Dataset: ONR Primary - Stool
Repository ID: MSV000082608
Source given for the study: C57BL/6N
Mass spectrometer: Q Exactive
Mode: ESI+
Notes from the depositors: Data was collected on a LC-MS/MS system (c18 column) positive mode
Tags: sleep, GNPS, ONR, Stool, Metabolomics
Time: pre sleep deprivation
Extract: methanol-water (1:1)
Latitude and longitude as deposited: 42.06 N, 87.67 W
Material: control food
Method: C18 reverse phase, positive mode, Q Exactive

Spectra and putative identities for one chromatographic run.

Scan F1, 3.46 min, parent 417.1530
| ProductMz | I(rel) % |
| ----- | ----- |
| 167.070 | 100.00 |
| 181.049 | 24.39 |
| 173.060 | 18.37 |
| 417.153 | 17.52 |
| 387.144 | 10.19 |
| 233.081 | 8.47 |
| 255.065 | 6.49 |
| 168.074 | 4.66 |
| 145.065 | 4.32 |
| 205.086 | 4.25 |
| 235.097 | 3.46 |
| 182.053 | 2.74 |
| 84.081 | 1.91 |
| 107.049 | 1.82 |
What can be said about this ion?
Ion formula C22H25O8+; adduct and structure open. Likely class: Furanoid lignans. (p = 0.99).
Structure candidates for C22H26O9 [M+H-H2O]+, most likely first: Ciwujiatone, COc1cc(C(=O)C2COC(c3cc(OC)c(O)c(OC)c3)C2CO)cc(OC)c1O (0.34) | other (0.66)
Annotated peaks: 145.065 C10H9O+ | 167.070 C9H11O3+ | 173.060 C11H9O2+ | 181.049 C9H9O4+ | 205.086 C12H13O3+ | 233.081 C13H13O4+ | 255.065 C15H11O4+ | 387.144 C21H23O7+ (loss of CH2O) | 417.153 C22H25O8+ precursor

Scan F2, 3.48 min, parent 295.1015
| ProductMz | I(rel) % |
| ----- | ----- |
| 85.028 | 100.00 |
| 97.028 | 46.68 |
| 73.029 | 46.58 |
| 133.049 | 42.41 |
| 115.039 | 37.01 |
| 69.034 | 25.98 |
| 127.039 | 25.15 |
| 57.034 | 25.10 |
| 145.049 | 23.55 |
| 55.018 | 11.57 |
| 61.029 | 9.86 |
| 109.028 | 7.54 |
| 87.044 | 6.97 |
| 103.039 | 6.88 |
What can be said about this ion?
Ion formula C11H19O9+; adduct and structure open. (p = 1.00).
Annotated peaks: 55.018 C3H3O+ | 57.034 C3H5O+ | 61.029 C2H5O2+ | 69.034 C4H5O+ | 73.029 C3H5O2+ | 85.028 C4H5O2+ | 87.044 C4H7O2+ | 97.028 C5H5O2+ | 103.039 C4H7O3+ | 109.028 C6H5O2+ | 115.039 C5H7O3+ | 127.039 C6H7O3+ | 133.049 C5H9O4+ | 145.049 C6H9O4+

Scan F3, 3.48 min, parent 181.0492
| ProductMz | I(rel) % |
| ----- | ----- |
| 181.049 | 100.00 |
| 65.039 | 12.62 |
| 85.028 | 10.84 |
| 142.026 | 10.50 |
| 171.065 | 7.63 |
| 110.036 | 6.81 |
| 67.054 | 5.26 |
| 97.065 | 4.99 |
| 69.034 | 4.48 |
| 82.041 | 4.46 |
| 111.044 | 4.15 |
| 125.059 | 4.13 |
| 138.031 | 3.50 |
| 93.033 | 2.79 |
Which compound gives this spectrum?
Ion formula C9H9O4+; adduct and structure open. (p = 1.00).
Annotated peaks: 65.039 C5H5+ | 67.054 C5H7+ | 69.034 C4H5O+ | 85.028 C4H5O2+ (loss of C5H4O2) | 93.033 C6H5O+ (loss of C3H4O3) | 97.065 C6H9O+ (loss of C3O3) | 110.036 C6H6O2+• | 111.044 C6H7O2+ (loss of C3H2O2) | 125.059 C7H9O2+ (loss of C2O2) | 138.031 C7H6O3+• | 142.026 C6H6O4+• | 181.049 C9H9O4+ precursor

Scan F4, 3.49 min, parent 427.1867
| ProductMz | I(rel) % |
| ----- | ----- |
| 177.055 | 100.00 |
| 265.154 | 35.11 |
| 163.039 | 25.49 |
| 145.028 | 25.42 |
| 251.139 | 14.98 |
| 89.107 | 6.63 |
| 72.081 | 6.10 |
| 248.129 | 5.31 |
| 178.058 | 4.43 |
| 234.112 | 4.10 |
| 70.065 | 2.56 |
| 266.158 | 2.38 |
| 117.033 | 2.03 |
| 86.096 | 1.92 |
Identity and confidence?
Ion C23H27N2O6+, likely [M+H]+ of C23H26N2O6; structure open. (p = 1.00).
Structure candidates for C23H26N2O6 [M+H]+, most likely first: COc1cc(C=CC(=O)NCCCCNC(=O)C=Cc2ccc(O)c(O)c2)ccc1O (in silico) (0.20) | other (0.80)
Annotated peaks: 72.081 C4H10N+ | 89.107 C4H13N2+ | 145.028 C9H5O2+ | 163.039 C9H7O3+ | 177.055 C10H9O3+ | 234.112 C13H16NO3+ | 248.129 C14H18NO3+ | 251.139 C13H19N2O3+ | 265.154 C14H21N2O3+

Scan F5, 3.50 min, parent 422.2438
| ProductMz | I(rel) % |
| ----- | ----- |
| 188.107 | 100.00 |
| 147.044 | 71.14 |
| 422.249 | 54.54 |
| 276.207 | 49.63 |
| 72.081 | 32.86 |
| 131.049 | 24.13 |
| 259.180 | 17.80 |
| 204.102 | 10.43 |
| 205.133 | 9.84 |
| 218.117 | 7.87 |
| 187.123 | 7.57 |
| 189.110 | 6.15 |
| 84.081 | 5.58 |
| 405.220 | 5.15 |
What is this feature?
No confident match or formula.

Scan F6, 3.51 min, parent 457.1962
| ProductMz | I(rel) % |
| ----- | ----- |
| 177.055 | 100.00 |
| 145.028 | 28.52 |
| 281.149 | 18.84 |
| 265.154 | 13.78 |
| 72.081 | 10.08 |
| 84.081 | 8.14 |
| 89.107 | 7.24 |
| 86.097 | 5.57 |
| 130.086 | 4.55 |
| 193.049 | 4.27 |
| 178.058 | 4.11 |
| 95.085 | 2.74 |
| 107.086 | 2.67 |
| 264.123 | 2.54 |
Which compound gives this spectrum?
Ion C24H29N2O7+, likely [M+H]+ of C24H28N2O7; structure open. (p = 0.98).
Annotated peaks: 72.081 C4H10N+ | 84.081 C5H10N+ | 86.097 C5H12N+ | 89.107 C4H13N2+ | 130.086 C6H12NO2+ | 145.028 C9H5O2+ | 177.055 C10H9O3+ | 193.049 C10H9O4+ | 265.154 C14H21N2O3+ | 281.149 C14H21N2O4+

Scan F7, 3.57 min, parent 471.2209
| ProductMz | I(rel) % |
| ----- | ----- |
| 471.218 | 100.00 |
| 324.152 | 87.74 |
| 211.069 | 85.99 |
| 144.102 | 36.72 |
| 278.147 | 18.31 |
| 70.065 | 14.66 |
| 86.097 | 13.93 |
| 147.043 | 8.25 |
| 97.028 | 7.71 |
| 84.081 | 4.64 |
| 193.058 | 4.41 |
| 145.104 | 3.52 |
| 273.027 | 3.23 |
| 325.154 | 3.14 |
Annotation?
Ion C22H32N4NaO6+, likely [M+Na]+ of C22H32N4O6; structure open. (p = 0.93).
Annotated peaks: 70.065 C4H8N+ | 84.081 C5H10N+ | 86.097 C5H12N+ | 97.028 C5H5O2+ | 144.102 C7H14NO2+ | 147.043 C9H7O2+ | 193.058 C7H10N2NaO3+ | 211.069 C7H12N2NaO4+ | 278.147 C12H21N3NaO3+ | 324.152 C13H23N3NaO5+ | 471.218 C22H32N4NaO6+ precursor

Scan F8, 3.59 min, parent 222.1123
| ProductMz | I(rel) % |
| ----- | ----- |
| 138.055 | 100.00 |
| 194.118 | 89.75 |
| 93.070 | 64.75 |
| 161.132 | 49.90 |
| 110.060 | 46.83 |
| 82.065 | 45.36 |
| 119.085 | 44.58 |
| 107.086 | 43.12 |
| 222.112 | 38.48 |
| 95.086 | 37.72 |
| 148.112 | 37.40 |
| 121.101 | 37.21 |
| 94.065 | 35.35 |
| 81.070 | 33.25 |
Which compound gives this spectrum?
Ion formula C12H16NO3+; adduct and structure open. (p = 0.99).
Annotated peaks: 81.070 C6H9+ | 82.065 C5H8N+ | 93.070 C7H9+ | 94.065 C6H8N+ | 95.086 C7H11+ | 107.086 C8H11+ | 110.060 C6H8NO+ | 119.085 C9H11+ | 121.101 C9H13+ | 138.055 C7H8NO2+ (loss of C5H8O) | 148.112 C10H14N+ (loss of C2H2O3) | 194.118 C11H16NO2+ (loss of CO) | 222.112 C12H16NO3+ precursor

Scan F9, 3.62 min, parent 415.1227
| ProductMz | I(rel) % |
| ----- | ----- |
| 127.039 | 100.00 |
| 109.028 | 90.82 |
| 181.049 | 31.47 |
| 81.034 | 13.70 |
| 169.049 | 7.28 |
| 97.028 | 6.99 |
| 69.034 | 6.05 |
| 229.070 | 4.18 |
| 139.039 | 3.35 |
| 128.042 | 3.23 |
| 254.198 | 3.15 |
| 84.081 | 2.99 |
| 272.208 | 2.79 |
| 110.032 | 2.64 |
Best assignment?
Ion formula probably C18H23O11+. (p = 0.80).
Annotated peaks: 69.034 C4H5O+ | 81.034 C5H5O+ | 97.028 C5H5O2+ | 109.028 C6H5O2+ | 127.039 C6H7O3+ | 169.049 C8H9O4+ | 181.049 C9H9O4+ | 229.070 C10H13O6+

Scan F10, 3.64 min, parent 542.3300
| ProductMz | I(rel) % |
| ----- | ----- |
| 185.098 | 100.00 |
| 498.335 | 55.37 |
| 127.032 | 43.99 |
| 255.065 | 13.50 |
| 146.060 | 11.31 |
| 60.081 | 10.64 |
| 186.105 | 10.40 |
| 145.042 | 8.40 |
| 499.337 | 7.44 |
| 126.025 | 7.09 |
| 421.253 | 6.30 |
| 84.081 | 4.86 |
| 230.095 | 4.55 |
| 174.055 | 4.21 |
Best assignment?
Unknown.

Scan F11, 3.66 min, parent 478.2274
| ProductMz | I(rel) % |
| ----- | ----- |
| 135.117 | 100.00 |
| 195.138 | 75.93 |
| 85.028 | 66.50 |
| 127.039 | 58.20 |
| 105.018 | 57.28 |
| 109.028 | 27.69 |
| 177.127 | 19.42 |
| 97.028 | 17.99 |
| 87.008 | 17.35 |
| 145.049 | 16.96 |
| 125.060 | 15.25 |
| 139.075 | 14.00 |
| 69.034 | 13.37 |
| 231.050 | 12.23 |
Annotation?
Ion C21H36NO11+, likely [M+NH4]+ of C21H32O11; structure open. (p = 0.99).
Structure candidates for C21H32O11 [M+NH4]+, most likely first: CCC=CCC1C(CC(=O)O)CCC1OC1OC(COC(=O)CC(=O)O)C(O)C(O)C1O (in silico) (0.12) | other (0.88)
Annotated peaks: 69.034 C4H5O+ | 85.028 C4H5O2+ | 87.008 C3H3O3+ | 97.028 C5H5O2+ | 105.018 C3H5O4+ | 109.028 C6H5O2+ | 125.060 C7H9O2+ | 127.039 C6H7O3+ | 135.117 C10H15+ | 139.075 C8H11O2+ | 145.049 C6H9O4+ | 177.127 C12H17O+ | 195.138 C12H19O2+ | 231.050 C9H11O7+

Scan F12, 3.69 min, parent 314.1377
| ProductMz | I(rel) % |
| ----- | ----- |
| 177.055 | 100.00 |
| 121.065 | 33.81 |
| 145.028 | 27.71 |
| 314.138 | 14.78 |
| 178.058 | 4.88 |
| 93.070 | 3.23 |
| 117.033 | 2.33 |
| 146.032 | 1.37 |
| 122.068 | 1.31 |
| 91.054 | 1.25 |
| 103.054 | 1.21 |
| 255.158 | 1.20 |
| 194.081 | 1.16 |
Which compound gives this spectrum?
C18H19NO4, seen as [M+H]+. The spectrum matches feruloyltyramine, COc1cc(C=CC(=O)NCCc2ccc(O)cc2)ccc1O (MSI level 2).
Annotated peaks: 93.070 C7H9+ | 117.033 C8H5O+ | 121.065 C8H9O+ from *CCc1ccc(O)cc1 | 145.028 C9H5O2+ | 177.055 C10H9O3+ feruloyl acylium | 194.081 C10H12NO3+ from *NC(=O)C=Cc1ccc(O)c(OC)c1 | 314.138 C18H20NO4+ precursor

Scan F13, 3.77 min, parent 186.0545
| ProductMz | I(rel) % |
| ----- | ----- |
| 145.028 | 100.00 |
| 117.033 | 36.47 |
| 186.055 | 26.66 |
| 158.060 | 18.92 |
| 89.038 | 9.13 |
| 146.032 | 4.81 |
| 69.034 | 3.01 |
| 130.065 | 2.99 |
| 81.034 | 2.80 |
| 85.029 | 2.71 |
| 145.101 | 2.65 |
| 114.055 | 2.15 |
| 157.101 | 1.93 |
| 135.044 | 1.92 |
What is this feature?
Ion formula C11H8NO2+; adduct and structure open. (p = 1.00).
Annotated peaks: 89.038 C7H5+ (loss of C4H3NO2) | 117.033 C8H5O+ (loss of C3H3NO) | 145.028 C9H5O2+ (loss of C2H3N) | 158.060 C10H8NO+ (loss of CO) | 186.055 C11H8NO2+ precursor

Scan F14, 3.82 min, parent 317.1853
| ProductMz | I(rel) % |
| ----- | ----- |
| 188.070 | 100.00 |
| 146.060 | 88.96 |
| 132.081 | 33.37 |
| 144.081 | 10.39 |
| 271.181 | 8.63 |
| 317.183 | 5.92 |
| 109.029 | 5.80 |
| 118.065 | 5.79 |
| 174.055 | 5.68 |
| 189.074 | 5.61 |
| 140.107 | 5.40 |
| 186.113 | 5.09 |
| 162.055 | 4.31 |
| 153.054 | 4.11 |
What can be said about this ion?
Ion C18H25N2O3+, likely [M+H]+ of C18H24N2O3; structure open. (p = 1.00).
Annotated peaks: 109.029 C6H5O2+ | 118.065 C8H8N+ | 132.081 C9H10N+ | 140.107 C8H14NO+ | 144.081 C10H10N+ | 146.060 C9H8NO+ | 153.054 C8H9O3+ | 162.055 C9H8NO2+ | 174.055 C10H8NO2+ | 186.113 C9H16NO3+ | 188.070 C11H10NO2+ | 271.181 C17H23N2O+ (loss of CH2O2) | 317.183 C18H25N2O3+ precursor

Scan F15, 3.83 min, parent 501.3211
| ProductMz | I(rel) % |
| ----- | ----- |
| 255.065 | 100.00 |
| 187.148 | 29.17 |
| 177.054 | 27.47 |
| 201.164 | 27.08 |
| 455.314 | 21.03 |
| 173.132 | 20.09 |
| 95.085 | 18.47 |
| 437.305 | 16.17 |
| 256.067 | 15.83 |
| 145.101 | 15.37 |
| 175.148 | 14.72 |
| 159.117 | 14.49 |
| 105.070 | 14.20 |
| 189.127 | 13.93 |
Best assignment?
Ion formula C30H45O6+; adduct and structure open. (p = 1.00).
Annotated peaks: 95.085 C7H11+ | 105.070 C8H9+ | 145.101 C11H13+ | 159.117 C12H15+ | 173.132 C13H17+ | 175.148 C13H19+ | 177.054 C10H9O3+ | 187.148 C14H19+ | 189.127 C13H17O+ | 201.164 C15H21+ | 255.065 C15H11O4+ | 437.305 C29H41O3+ (loss of CH2O2 + H2O) | 455.314 C29H43O4+ (loss of CH2O2)

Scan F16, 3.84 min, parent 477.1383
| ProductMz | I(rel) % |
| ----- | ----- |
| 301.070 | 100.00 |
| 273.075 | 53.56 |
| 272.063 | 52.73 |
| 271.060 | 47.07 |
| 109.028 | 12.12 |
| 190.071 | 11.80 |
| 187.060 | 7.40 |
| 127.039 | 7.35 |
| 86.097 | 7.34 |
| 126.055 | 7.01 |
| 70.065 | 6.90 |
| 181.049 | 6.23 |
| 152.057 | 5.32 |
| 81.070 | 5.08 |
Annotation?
Ion formula C23H25O11+; adduct and structure open. (p = 0.95).
Annotated peaks: 81.070 C6H9+ | 109.028 C6H5O2+ | 127.039 C6H7O3+ | 181.049 C9H9O4+ | 187.060 C8H11O5+ | 271.060 C15H11O5+ | 273.075 C15H13O5+ | 301.070 C16H13O6+

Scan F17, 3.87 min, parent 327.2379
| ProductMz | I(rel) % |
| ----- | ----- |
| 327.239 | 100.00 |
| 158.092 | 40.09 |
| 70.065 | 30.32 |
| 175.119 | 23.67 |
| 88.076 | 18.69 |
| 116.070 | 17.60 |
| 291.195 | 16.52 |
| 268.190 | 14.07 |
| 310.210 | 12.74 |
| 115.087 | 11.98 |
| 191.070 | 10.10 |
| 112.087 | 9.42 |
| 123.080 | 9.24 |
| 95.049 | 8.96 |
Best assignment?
Ion C16H31N4O3+, likely [M+H]+ of C16H30N4O3; structure open. (p = 0.87).
Annotated peaks: 70.065 C4H8N+ | 88.076 C4H10NO+ | 95.049 C6H7O+ | 112.087 C5H10N3+ | 115.087 C5H11N2O+ | 116.070 C5H10NO2+ | 123.080 C8H11O+ | 158.092 C6H12N3O2+ | 175.119 C6H15N4O2+ | 268.190 C15H26NO3+ (loss of CH5N3) | 291.195 C16H25N3O2+• | 327.239 C16H31N4O3+ precursor

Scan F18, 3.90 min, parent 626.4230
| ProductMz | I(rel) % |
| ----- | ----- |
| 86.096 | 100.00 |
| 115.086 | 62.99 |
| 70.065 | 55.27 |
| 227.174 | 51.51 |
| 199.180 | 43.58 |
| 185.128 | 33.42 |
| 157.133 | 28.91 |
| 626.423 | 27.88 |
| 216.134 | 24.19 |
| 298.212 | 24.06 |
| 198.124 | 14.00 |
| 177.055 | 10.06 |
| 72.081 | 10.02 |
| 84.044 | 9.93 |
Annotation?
Ion formula C30H56N7O7+; adduct and structure open. (p = 0.99).
Annotated peaks: 70.065 C4H8N+ | 72.081 C4H10N+ | 84.044 C4H6NO+ | 86.096 C5H12N+ | 115.086 C5H11N2O+ | 157.133 C8H17N2O+ | 177.055 C10H9O3+ | 185.128 C9H17N2O2+ | 198.124 C9H16N3O2+ | 199.180 C11H23N2O+ | 216.134 C9H18N3O3+ | 227.174 C12H23N2O2+ | 298.212 C15H28N3O3+ | 626.423 C30H56N7O7+ precursor

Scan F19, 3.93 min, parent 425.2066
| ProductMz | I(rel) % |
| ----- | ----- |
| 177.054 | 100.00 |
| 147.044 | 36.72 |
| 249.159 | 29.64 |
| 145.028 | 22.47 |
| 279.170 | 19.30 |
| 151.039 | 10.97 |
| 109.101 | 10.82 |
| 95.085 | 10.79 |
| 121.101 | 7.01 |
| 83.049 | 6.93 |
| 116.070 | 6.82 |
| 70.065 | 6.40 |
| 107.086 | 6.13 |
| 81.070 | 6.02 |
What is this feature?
Ion C24H29N2O5+, likely [M+H]+ of C24H28N2O5; structure open. Likely class: Cinnamic acids and derivatives. (p = 0.99).
Structure candidates for C24H28N2O5 [M+H]+, most likely first: COc1cc(C=CC(=O)NCCCCCNC(=O)C=Cc2ccc(O)cc2)ccc1O (in silico) (0.12) | COc1cc(C=CC(=O)N(CCCCCN)C(=O)C=Cc2ccc(O)cc2)ccc1O (in silico) (0.04) | other (0.84)
Annotated peaks: 70.065 C4H8N+ | 81.070 C6H9+ | 83.049 C5H7O+ | 95.085 C7H11+ | 107.086 C8H11+ | 109.101 C8H13+ | 116.070 C5H10NO2+ | 121.101 C9H13+ | 145.028 C9H5O2+ | 147.044 C9H7O2+ | 151.039 C8H7O3+ | 177.054 C10H9O3+ | 249.159 C14H21N2O2+ | 279.170 C15H23N2O3+

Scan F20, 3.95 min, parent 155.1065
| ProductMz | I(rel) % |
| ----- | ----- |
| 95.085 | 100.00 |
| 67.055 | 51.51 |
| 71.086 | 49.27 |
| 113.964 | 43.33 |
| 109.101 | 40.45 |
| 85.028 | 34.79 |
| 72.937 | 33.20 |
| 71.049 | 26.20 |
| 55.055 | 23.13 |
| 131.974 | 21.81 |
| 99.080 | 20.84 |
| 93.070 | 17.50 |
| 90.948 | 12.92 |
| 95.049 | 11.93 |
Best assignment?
Ion formula C9H15O2+; adduct and structure open. (p = 1.00).
Structure candidates, most likely first: 5-pentyl-3H-furan-2-one, CCCCCC1=CCC(=O)O1 as [M+H]+ (0.10) | 4-oxononanoic acid, CCCCCC(=O)CCC(=O)O as [M+H-H2O]+ (0.06) | other (0.84)
Annotated peaks: 55.055 C4H7+ | 67.055 C5H7+ (loss of C4H8O2) | 71.049 C4H7O+ (loss of C5H8O) | 71.086 C5H11+ (loss of C4H4O2) | 85.028 C4H5O2+ (loss of C5H10) | 93.070 C7H9+ (loss of C2H6O2) | 95.049 C6H7O+ (loss of C3H8O) | 95.085 C7H11+ (loss of C2H4O2) | 99.080 C6H11O+ (loss of C3H4O) | 109.101 C8H13+ (loss of CH2O2)

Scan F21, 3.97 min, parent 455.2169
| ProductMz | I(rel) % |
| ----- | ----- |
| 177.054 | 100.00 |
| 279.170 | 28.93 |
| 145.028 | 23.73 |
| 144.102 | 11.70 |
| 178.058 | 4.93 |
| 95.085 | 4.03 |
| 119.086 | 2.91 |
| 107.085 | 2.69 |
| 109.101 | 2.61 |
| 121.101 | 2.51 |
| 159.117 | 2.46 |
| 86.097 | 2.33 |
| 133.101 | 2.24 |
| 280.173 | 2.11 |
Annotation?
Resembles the [M+H]+ spectrum of Diferuloyl putrescine (COc1cc(C=CC(=O)NCCCCNC(=O)C=Cc2ccc(O)c(OC)c2)ccc1O, m/z 441.2020); the precursor differs by +CH2. Ion C25H31N2O6+, neutral C25H30N2O6. The scaffold is a hypothesis.
Annotated peaks: 145.028 C9H5O2+ | 177.054 C10H9O3+ | 279.170 C15H23N2O3+

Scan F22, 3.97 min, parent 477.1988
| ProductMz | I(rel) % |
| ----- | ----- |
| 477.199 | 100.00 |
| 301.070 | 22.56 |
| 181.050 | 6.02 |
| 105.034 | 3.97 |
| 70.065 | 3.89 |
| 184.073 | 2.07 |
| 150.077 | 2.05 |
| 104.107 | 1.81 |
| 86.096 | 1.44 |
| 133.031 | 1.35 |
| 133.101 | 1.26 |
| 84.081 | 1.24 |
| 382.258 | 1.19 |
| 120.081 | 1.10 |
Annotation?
Ion C25H30N2NaO6+, likely [M+Na]+ of C25H30N2O6; structure open. Another ion of the same compound would help confirm this. (p = 0.93).
Annotated peaks: 70.065 C4H8N+ | 84.081 C5H10N+ | 86.096 C5H12N+ | 104.107 C5H14NO+ | 105.034 C7H5O+ | 120.081 C8H10N+ | 133.101 C10H13+ | 181.050 C9H9O4+ | 184.073 C10H11NNaO+ | 301.070 C16H13O6+ | 477.199 C25H30N2NaO6+ precursor

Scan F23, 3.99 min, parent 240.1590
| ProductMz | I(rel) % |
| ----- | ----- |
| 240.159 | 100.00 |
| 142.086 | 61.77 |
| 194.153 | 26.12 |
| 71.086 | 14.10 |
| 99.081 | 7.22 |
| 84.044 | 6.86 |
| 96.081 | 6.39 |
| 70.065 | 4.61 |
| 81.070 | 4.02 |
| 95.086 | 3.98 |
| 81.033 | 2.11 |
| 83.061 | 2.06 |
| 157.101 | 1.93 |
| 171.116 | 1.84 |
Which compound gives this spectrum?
Ion formula C13H22NO3+; adduct and structure open. (p = 1.00).
Annotated peaks: 70.065 C4H8N+ | 71.086 C5H11+ | 81.070 C6H9+ | 84.044 C4H6NO+ | 95.086 C7H11+ | 96.081 C6H10N+ | 99.081 C6H11O+ | 142.086 C7H12NO2+ (loss of C6H10O) | 194.153 C12H20NO+ (loss of CH2O2) | 240.159 C13H22NO3+ precursor

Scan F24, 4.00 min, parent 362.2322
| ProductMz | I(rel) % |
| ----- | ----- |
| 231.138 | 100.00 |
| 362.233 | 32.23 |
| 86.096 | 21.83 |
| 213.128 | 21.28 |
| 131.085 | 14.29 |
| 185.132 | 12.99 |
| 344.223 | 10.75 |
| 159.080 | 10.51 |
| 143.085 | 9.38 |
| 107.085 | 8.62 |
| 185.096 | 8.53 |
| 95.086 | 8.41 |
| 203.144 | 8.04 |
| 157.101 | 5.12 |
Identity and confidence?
Ion C21H32NO4+, likely [M+H]+ of C21H31NO4; structure open. (p = 0.77).
Annotated peaks: 86.096 C5H12N+ | 95.086 C7H11+ | 107.085 C8H11+ | 131.085 C10H11+ | 143.085 C11H11+ | 157.101 C12H13+ | 159.080 C11H11O+ | 185.096 C13H13O+ | 185.132 C14H17+ | 213.128 C15H17O+ | 231.138 C15H19O2+ | 344.223 C21H30NO3+ (loss of H2O) | 362.233 C21H32NO4+ precursor

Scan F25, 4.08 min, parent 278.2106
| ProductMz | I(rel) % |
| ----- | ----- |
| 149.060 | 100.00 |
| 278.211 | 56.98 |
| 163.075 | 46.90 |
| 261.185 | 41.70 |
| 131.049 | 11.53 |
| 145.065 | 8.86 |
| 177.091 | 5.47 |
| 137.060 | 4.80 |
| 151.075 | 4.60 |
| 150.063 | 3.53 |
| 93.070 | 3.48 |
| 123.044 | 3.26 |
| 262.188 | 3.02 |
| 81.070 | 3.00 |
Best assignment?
Ion formula C17H28NO2+; adduct and structure open. (p = 0.99).
Annotated peaks: 131.049 C9H7O+ | 137.060 C8H9O2+ | 145.065 C10H9O+ | 149.060 C9H9O2+ | 151.075 C9H11O2+ | 163.075 C10H11O2+ | 177.091 C11H13O2+ | 261.185 C17H25O2+ (loss of NH3) | 278.211 C17H28NO2+ precursor

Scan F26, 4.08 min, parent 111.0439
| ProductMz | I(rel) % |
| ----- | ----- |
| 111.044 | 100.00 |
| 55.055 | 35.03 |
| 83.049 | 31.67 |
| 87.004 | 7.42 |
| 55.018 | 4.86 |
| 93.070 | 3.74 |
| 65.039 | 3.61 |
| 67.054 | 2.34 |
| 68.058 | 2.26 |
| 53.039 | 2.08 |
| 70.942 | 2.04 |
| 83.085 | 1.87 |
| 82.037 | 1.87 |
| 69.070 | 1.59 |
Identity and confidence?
Ion formula C6H7O2+; adduct and structure open. (p = 0.98).
Structure candidates, most likely first: 4-hydroxy-3-methoxycyclopent-2-en-1-one, COC1=CC(=O)CC1O as [M+H-H2O]+ (0.20) | Hydroquinone, Oc1ccc(O)cc1 as [M+H]+ (0.07) | other (0.73)
Annotated peaks: 53.039 C4H5+ (loss of C2H2O2) | 55.018 C3H3O+ (loss of C3H4O) | 55.055 C4H7+ (loss of C2O2) | 65.039 C5H5+ (loss of CH2O2) | 67.054 C5H7+ (loss of CO2) | 83.049 C5H7O+ (loss of CO) | 111.044 C6H7O2+ precursor

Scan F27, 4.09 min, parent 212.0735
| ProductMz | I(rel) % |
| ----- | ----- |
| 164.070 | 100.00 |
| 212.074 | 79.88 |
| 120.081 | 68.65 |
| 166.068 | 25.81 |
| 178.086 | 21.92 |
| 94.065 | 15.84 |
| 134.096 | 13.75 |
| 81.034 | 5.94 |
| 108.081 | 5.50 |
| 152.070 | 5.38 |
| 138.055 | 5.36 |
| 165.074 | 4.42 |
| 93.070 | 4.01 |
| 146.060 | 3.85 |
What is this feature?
Ion formula C10H14NO2S+; adduct and structure open. (p = 0.98).
Annotated peaks: 81.034 C5H5O+ | 93.070 C7H9+ | 94.065 C6H8N+ | 108.081 C7H10N+ | 120.081 C8H10N+ (loss of C2H4O2S) | 134.096 C9H12N+ (loss of CH2O2S) | 138.055 C7H8NO2+ (loss of C3H6S) | 152.070 C8H10NO2+ (loss of C2H4S) | 164.070 C9H10NO2+ (loss of CH4S) | 166.068 C9H12NS+ (loss of CH2O2) | 178.086 C10H12NO2+ (loss of H2S) | 212.074 C10H14NO2S+ precursor

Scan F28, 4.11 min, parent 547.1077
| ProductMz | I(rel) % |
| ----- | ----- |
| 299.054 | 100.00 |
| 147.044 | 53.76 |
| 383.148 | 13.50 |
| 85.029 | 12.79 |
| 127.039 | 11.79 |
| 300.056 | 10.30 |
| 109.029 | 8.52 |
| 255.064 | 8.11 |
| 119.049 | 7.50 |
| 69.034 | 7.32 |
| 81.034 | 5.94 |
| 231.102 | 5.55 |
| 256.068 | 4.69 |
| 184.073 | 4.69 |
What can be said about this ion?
Ion formula C25H23O14+; adduct and structure open. (p = 0.98).
Annotated peaks: 69.034 C4H5O+ | 81.034 C5H5O+ | 85.029 C4H5O2+ | 109.029 C6H5O2+ | 119.049 C8H7O+ | 127.039 C6H7O3+ | 147.044 C9H7O2+ | 231.102 C14H15O3+ | 255.064 C15H11O4+ | 299.054 C16H11O6+

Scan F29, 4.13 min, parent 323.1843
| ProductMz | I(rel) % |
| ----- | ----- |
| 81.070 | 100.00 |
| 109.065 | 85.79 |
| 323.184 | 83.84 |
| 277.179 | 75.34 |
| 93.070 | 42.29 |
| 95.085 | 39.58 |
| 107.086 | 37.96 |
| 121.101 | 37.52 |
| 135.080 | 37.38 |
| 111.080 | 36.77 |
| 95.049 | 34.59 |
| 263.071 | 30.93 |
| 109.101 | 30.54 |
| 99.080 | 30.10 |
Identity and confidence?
Ion formula C18H27O5+; adduct and structure open. (p = 0.98).
Annotated peaks: 81.070 C6H9+ | 93.070 C7H9+ | 95.049 C6H7O+ | 95.085 C7H11+ | 99.080 C6H11O+ | 107.086 C8H11+ | 109.065 C7H9O+ | 109.101 C8H13+ | 111.080 C7H11O+ | 121.101 C9H13+ | 135.080 C9H11O+ | 277.179 C17H25O3+ (loss of CH2O2) | 323.184 C18H27O5+ precursor

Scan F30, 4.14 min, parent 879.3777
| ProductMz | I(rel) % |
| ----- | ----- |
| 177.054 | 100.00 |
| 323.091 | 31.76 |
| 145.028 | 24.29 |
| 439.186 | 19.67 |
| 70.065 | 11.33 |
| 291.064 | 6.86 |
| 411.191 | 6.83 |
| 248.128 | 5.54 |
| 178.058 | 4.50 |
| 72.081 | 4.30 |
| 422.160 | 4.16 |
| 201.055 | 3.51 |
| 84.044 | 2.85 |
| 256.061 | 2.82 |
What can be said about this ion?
No annotation.

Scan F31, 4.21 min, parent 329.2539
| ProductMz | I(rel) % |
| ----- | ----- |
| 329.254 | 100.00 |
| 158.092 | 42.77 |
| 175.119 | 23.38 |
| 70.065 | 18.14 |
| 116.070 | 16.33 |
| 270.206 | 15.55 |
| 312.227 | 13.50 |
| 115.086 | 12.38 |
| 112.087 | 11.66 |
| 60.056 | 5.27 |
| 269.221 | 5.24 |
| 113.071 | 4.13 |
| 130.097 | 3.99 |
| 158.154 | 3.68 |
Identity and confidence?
Neutral formula C16H32N4O3 ([M+H]+); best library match C10:0 N-Acyl Arginine, SMILES N(C(=O)CCCCCCCCC)C(CCCN=C(N)N)C(=O)O.
Annotated peaks: 70.065 C4H8N+ | 112.087 C5H10N3+ | 113.071 C5H9N2O+ | 115.086 C5H11N2O+ | 116.070 C5H10NO2+ | 130.097 C5H12N3O+ | 158.092 C6H12N3O2+ from *C(CCCN=C(N)N)C(=O)O | 175.119 C6H15N4O2+ from *NC(CCCN=C(N)N)C(=O)O | 269.221 C15H29N2O2+ (loss of CH4N2O) | 270.206 C15H28NO3+ from *CCCC(NC(=O)CCCCCCCCC)C(=O)O | 312.227 C16H30N3O3+ (loss of NH3) | 329.254 C16H33N4O3+ precursor

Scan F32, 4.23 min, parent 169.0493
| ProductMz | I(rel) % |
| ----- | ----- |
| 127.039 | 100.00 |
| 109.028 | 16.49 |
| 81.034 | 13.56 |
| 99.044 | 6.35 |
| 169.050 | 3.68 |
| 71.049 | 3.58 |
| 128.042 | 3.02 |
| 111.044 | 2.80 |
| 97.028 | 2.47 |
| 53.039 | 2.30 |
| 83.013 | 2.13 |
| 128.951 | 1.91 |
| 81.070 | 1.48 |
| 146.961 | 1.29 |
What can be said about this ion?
Ion formula C8H9O4+; adduct and structure open. (p = 0.99).
Annotated peaks: 81.034 C5H5O+ (loss of C3H4O3) | 99.044 C5H7O2+ (loss of C3H2O2) | 109.028 C6H5O2+ (loss of C2H4O2) | 127.039 C6H7O3+ (loss of C2H2O) | 169.050 C8H9O4+ precursor

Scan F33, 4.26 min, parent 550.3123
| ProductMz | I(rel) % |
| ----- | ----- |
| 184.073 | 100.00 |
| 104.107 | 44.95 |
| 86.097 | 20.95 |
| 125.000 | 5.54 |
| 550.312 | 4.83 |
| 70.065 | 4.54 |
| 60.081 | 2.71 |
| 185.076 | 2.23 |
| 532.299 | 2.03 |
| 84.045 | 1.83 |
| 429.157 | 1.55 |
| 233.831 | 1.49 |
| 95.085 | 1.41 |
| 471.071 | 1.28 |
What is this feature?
Ion formula C26H49NO9P+; adduct and structure open. Likely class: Glycerophospholipids. (p = 0.93).
Annotated peaks: 70.065 C4H8N+ | 86.097 C5H12N+ | 104.107 C5H14NO+ | 125.000 C2H6O4P+ | 184.073 C5H15NO4P+ | 550.312 C26H49NO9P+ precursor
